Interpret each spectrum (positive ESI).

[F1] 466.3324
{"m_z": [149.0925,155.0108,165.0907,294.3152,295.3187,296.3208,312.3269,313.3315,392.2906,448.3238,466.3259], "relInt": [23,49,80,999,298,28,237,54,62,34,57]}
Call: Composition C23H49NO6P+; not identified further. (p = 1.00). Eluted at 8.8 min.
Annotated peaks: m/z 155.0108 C3H8O5P+; m/z 165.0907 C10H13O2+; m/z 294.3152 C20H40N+; m/z 312.3269 C20H42NO+; m/z 392.2906 C20H43NO4P+ loss of C3H6O2; m/z 466.3259 C23H49NO6P+ (precursor)

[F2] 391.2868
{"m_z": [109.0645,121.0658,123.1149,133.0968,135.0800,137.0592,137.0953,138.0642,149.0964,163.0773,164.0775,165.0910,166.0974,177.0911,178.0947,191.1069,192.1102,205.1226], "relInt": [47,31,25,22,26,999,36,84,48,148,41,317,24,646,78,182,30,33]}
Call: Composition C24H39O4+; not identified further. (p = 0.99). Eluted at 8.9 min.
Annotated peaks: m/z 109.0645 C7H9O+; m/z 137.0592 C8H9O2+; m/z 149.0964 C10H13O+; m/z 165.0910 C10H13O2+; m/z 177.0911 C11H13O2+; m/z 191.1069 C12H15O2+

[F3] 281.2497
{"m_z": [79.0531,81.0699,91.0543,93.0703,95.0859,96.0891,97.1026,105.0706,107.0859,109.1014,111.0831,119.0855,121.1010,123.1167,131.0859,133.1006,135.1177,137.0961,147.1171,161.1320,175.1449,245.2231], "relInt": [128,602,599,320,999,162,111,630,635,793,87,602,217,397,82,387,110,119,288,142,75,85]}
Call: Composition C18H33O2+; not identified further. (p = 1.00). Eluted at 9.0 min.
Annotated peaks: m/z 81.0699 C6H9+; m/z 91.0543 C7H7+; m/z 93.0703 C7H9+; m/z 95.0859 C7H11+; m/z 105.0706 C8H9+; m/z 107.0859 C8H11+; m/z 109.1014 C8H13+; m/z 119.0855 C9H11+; m/z 121.1010 C9H13+; m/z 123.1167 C9H15+; m/z 131.0859 C10H11+; m/z 133.1006 C10H13+; m/z 135.1177 C10H15+; m/z 137.0961 C9H13O+; m/z 147.1171 C11H15+

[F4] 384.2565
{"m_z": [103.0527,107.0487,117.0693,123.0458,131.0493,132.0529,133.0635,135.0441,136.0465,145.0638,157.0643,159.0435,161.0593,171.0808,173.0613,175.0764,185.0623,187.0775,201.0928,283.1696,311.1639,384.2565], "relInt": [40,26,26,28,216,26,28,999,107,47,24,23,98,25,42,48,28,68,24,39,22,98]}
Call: Neutral formula C24H33NO3 ([M+H]+); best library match guineensine, SMILES CC(C)CNC(=O)C=CC=CCCCCCCC=Cc1ccc2c(c1)OCO2. The spectrum does not place double bonds or branches. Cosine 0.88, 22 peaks. Eluted at 9.4 min.
Annotated peaks: m/z 107.0487 C7H7O+; m/z 117.0693 C9H9+; m/z 131.0493 C9H7O+; m/z 135.0441 C8H7O2+; m/z 157.0643 C11H9O+; m/z 159.0435 C10H7O2+; m/z 161.0593 C10H9O2+; m/z 171.0808 C12H11O+; m/z 283.1696 C19H23O2+; m/z 384.2565 C24H34NO3+ (precursor)

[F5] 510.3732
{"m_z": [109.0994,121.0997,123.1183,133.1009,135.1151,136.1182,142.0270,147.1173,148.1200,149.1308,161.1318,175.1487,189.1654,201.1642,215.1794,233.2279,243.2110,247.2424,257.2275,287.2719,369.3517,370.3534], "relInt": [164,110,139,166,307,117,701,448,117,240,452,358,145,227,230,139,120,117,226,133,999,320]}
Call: [M+H]+ of C29H52NO4P; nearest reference C1=C2CC(OP(=O)(O)OCCN)CCC2(C)C2CCC3(C)C(C(C)CCCC(C)C)CCC3C2C1, or a close isomer. Eluted at 9.9 min.
Annotated peaks: m/z 133.1009 C10H13+; m/z 142.0270 C2H9NO4P+; m/z 147.1173 C11H15+; m/z 161.1318 C12H17+; m/z 175.1487 C13H19+; m/z 201.1642 C15H21+; m/z 215.1794 C16H23+; m/z 243.2110 C18H27+; m/z 247.2424 C18H31+; m/z 257.2275 C19H29+; m/z 369.3517 C27H45+

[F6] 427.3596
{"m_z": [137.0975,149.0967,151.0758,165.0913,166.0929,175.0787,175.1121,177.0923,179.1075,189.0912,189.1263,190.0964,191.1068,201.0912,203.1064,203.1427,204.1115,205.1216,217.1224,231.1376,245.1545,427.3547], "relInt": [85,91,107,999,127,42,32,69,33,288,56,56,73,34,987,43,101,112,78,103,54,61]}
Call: Composition C29H47O2+; not identified further. (p = 0.93). Eluted at 10.0 min.
Chance of each structure: CC(C)=CCCC(C)=CCCC(C)CCCC1(C)CCc2c(C)c(O)c(C)c(C)c2O1 as [M+H]+ 0.19; Cc1c(C)c2c(c(C)c1O)CC(=O)C(C)(CCCC(C)CCCC(C)CCCC(C)C)O2 as [M+H-H2O]+ 0.07; other 0.74
Annotated peaks: m/z 149.0967 C10H13O+; m/z 151.0758 C9H11O2+; m/z 165.0913 C10H13O2+; m/z 189.0912 C12H13O2+; m/z 191.1068 C12H15O2+; m/z 203.1064 C13H15O2+; m/z 203.1427 C14H19O+; m/z 205.1216 C13H17O2+; m/z 217.1224 C14H17O2+; m/z 231.1376 C15H19O2+; m/z 245.1545 C16H21O2+; m/z 427.3547 C29H47O2+ (precursor)

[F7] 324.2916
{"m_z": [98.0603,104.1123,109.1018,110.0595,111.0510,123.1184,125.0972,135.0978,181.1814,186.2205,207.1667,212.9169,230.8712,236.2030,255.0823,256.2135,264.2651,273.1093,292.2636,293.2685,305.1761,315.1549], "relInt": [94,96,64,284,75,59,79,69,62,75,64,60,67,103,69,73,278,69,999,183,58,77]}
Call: Composition C20H38NO2+; not identified further. (p = 0.97). Eluted at 10.2 min.
Annotated peaks: m/z 98.0603 C5H8NO+; m/z 109.1018 C8H13+; m/z 110.0595 C6H8NO+; m/z 292.2636 C19H34NO+ loss of CH4O

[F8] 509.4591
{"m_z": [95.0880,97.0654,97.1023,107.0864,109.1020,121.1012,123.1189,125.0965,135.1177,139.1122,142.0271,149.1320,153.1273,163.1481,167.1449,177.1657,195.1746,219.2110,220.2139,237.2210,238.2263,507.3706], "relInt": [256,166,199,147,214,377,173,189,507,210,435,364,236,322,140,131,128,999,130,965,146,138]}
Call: Composition C32H61O4+; not identified further. Class: Fatty Acyls. (p = 1.00). Eluted at 10.3 min.
Annotated peaks: m/z 97.0654 C6H9O+; m/z 107.0864 C8H11+; m/z 109.1020 C8H13+; m/z 121.1012 C9H13+; m/z 125.0965 C8H13O+; m/z 135.1177 C10H15+; m/z 139.1122 C9H15O+; m/z 149.1320 C11H17+; m/z 153.1273 C10H17O+; m/z 163.1481 C12H19+; m/z 195.1746 C13H23O+; m/z 219.2110 C16H27+; m/z 237.2210 C16H29O+

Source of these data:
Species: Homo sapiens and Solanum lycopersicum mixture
Instrument: maXis
Preparation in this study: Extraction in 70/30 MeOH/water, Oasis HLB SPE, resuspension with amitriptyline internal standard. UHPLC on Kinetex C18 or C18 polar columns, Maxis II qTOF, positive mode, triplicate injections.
Serum percent: 25
Extract: 70/30 methanol/water, SPE Oasis HLB
Material: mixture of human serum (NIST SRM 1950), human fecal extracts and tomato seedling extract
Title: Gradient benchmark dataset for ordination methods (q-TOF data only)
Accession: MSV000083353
